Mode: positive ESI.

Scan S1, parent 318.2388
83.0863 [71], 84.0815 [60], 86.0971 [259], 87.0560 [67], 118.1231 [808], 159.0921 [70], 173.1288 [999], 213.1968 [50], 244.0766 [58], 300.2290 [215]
Likely formula C15H31N3O4 ([M+H]+, ion C15H32N3O4+). Retention 9.4 min.
Peak formulas, by exact mass: 83.0863 C6H11+; 84.0815 C5H10N+; 86.0971 C5H12N+; 87.0560 C3H7N2O+; 118.1231 C6H16NO+; 159.0921 C10H11N2+; 173.1288 C8H17N2O2+; 213.1968 C12H25N2O+; 300.2290 C15H30N3O3+ (loss of H2O)

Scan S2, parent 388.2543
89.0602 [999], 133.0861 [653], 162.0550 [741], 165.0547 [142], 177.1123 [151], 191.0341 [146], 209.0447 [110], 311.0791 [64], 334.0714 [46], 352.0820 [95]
Composition C16H38NO9+; not identified further. Likely class: Organooxygen compounds. Retention 9.5 min.
Peak formulas, by exact mass: 89.0602 C4H9O2+; 133.0861 C6H13O3+; 162.0550 C9H8NO2+; 165.0547 C9H9O3+; 177.1123 C8H17O4+

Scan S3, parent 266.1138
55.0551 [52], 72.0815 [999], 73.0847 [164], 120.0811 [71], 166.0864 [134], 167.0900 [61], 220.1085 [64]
Composition C12H16N3O4+; not identified further. Likely class: Carboxylic acids and derivatives. Retention 9.4 min.
Peak formulas, by exact mass: 55.0551 C4H7+; 72.0815 C4H10N+; 120.0811 C8H10N+; 166.0864 C9H12NO2+; 220.1085 C11H14N3O2+ (loss of CH2O2)

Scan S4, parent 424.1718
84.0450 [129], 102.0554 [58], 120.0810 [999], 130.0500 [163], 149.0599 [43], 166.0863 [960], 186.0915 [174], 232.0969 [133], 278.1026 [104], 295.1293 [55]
Likely formula C19H25N3O8 ([M+H]+, ion C19H26N3O8+). Likely class: Carboxylic acids and derivatives. Retention 9.4 min.
Peak formulas, by exact mass: 84.0450 C4H6NO+; 102.0554 C4H8NO2+; 120.0810 C8H10N+; 130.0500 C5H8NO3+; 149.0599 C9H9O2+; 166.0863 C9H12NO2+; 186.0915 C12H12NO+; 232.0969 C13H14NO3+; 278.1026 C14H16NO5+; 295.1293 C14H19N2O5+
Ranked candidates for C19H25N3O8 [M+H]+: NC(CCC(=O)NC(CCC(=O)NC(Cc1ccccc1)C(=O)O)C(=O)O)C(=O)O (in silico) (0.17); NC(CCC(=O)NC(CCC(=O)O)C(=O)NC(Cc1ccccc1)C(=O)O)C(=O)O (in silico) (0.03); other (0.80)

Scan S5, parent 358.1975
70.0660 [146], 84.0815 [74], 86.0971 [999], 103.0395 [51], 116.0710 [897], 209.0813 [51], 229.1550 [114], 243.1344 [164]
Likely formula C16H27N3O6 ([M+H]+, ion C16H28N3O6+). Likely class: Carboxylic acids and derivatives. Retention 9.5 min.
Peak formulas, by exact mass: 70.0660 C4H8N+; 84.0815 C5H10N+; 86.0971 C5H12N+; 103.0395 C4H7O3+; 116.0710 C5H10NO2+; 209.0813 C11H13O4+; 229.1550 C11H21N2O3+; 243.1344 C11H19N2O4+
Ranked candidates for C16H27N3O6 [M+H]+: CCC(C)C(NC(=O)C(CO)NC(C)=O)C(=O)N1CCCC1C(=O)O (in silico) (0.12); other (0.88)

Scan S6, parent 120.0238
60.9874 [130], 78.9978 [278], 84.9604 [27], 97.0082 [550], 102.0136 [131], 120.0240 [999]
No annotation. Retention 9.5 min.

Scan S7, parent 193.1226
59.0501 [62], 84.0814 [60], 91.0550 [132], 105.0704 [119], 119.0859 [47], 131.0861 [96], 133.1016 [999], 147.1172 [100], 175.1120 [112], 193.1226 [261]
Composition C12H17O2+; not identified further. Retention 9.4 min.
Peak formulas, by exact mass: 59.0501 C3H7O+; 91.0550 C7H7+; 105.0704 C8H9+ (loss of C4H8O2); 119.0859 C9H11+ (loss of C3H6O2); 131.0861 C10H11+ (loss of C2H6O2); 133.1016 C10H13+ (loss of C2H4O2); 147.1172 C11H15+ (loss of CH2O2); 175.1120 C12H15O+ (loss of H2O); 193.1226 precursor

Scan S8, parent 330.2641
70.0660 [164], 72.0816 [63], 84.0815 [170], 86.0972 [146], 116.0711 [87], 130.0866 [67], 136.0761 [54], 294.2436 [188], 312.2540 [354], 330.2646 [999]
Likely formula C18H35NO4 ([M+H]+, ion C18H36NO4+). Retention 9.4 min.
Peak formulas, by exact mass: 70.0660 C4H8N+; 72.0816 C4H10N+; 84.0815 C5H10N+; 86.0972 C5H12N+; 116.0711 C5H10NO2+; 130.0866 C6H12NO2+; 136.0761 C8H10NO+; 294.2436 C18H32NO2+ (loss of 2 H2O); 312.2540 C18H34NO3+ (loss of H2O); 330.2646 precursor

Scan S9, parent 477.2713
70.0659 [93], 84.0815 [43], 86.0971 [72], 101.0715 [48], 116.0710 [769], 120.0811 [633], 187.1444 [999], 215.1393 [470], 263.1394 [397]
Likely formula C24H36N4O6 ([M+H]+, ion C24H37N4O6+). Likely class: Polypeptides. Retention 9.4 min.
Peak formulas, by exact mass: 70.0659 C4H8N+; 84.0815 C5H10N+; 86.0971 C5H12N+; 101.0715 C4H9N2O+; 116.0710 C5H10NO2+; 120.0811 C8H10N+; 187.1444 C9H19N2O2+; 215.1393 C10H19N2O3+; 263.1394 C14H19N2O3+
Ranked candidates for C24H36N4O6 [M+H]+: CCC(C)C(NC(=O)C(N)C(C)O)C(=O)NC(Cc1ccccc1)C(=O)N1CCCC1C(=O)O (in silico) (0.19); CC(C)CC(NC(=O)C(N)C(C)O)C(=O)NC(Cc1ccccc1)C(=O)N1CCCC1C(=O)O (in silico) (0.03); other (0.78)

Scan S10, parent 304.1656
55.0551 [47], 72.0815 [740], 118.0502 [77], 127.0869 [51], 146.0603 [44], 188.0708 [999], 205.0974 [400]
[M+H]+, C16H21N3O3, N(C(=O)C(N)C(C)C)C(Cc1c[nH]c2ccccc12)C(=O)O, Val-trp [level 2] A positional isomer or stereoisomer could give the same spectrum. Compound class: Carboxylic acids and derivatives. Retention 9.4 min.
Peak formulas, by exact mass: 55.0551 C4H7+; 72.0815 C4H10N+ valine immonium; 127.0869 C6H11N2O+; 146.0603 C9H8NO+; 188.0708 C11H10NO2+; 205.0974 C11H13N2O2+ (loss of C5H9NO)

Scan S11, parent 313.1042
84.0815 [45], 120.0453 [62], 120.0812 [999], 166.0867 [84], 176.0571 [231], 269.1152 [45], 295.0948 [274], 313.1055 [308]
Best structure, with high confidence: Pteroic acid, Nc1nc(O)c2nc(CNc3ccc(C(=O)O)cc3)cnc2n1 (C14H12N6O3, [M+H]+). Likely class: Pteridines and derivatives. Retention 9.5 min.
Peak formulas, by exact mass: 120.0453 C7H6NO+; 120.0812 C8H10N+; 176.0571 C7H6N5O+; 269.1152 C13H13N6O+ (loss of CO2); 295.0948 C14H11N6O2+ (loss of H2O); 313.1055 precursor
Ranked candidates for C14H12N6O3 [M+H]+: Pteroic acid, Nc1nc(O)c2nc(CNc3ccc(C(=O)O)cc3)cnc2n1 (0.91); other (0.09)

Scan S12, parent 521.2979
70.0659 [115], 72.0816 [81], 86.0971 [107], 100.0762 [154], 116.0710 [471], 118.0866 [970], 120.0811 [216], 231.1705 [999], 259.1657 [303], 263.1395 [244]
Composition C26H41N4O7+; not identified further. Likely class: Carboxylic acids and derivatives. Retention 9.4 min.
Peak formulas, by exact mass: 70.0659 C4H8N+; 72.0816 C4H10N+; 86.0971 C5H12N+; 100.0762 C5H10NO+; 116.0710 C5H10NO2+; 118.0866 C5H12NO2+; 120.0811 C8H10N+; 231.1705 C11H23N2O3+; 259.1657 C12H23N2O4+; 263.1395 C14H19N2O3+

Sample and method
Species: Mus musculus
Instrument: Q-Exactive
Study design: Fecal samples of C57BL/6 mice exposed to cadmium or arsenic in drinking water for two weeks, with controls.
This injection: medium: drinking water; strain: C57BL/6; method: nanoLC Q-Exactive positive DDA; time: 2 weeks exposure; material: feces
Study: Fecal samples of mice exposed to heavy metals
